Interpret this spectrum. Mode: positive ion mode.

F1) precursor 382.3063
tall, >50%: [364.296 [C21H38N3O2+ (H2O lost)]]
medium, 10-50%: [219.138 290.212 [C18H28NO2+ (C3H12N2O lost)] 347.269 [C21H35N2O2+ (H2O + NH3 lost)] 382.307 [precursor]]
short, <10%: [75.092 84.081 [C5H10N+] 86.096 [C5H12N+] 110.071 112.112 [C7H14N+] 129.139 [C7H17N2+] 129.153 146.165 [C7H20N3+] 155.118 [C8H15N2O+] 173.129 [C8H17N2O2+] 177.126 201.126 219.966 284.040 307.238 365.274]
Interpretation: C21H40N3O3+; most likely C21H39N3O3 as [M+H]+. No structure assigned. (p = 0.71). Retention time: 2.1 min.

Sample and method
Source: Tunicata
Instrument: Q Exactive
Preparation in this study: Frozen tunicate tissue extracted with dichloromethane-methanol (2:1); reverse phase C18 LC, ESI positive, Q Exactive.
Material: tunicate tissue
Extract: dichloromethane-methanol (2:1)
Method: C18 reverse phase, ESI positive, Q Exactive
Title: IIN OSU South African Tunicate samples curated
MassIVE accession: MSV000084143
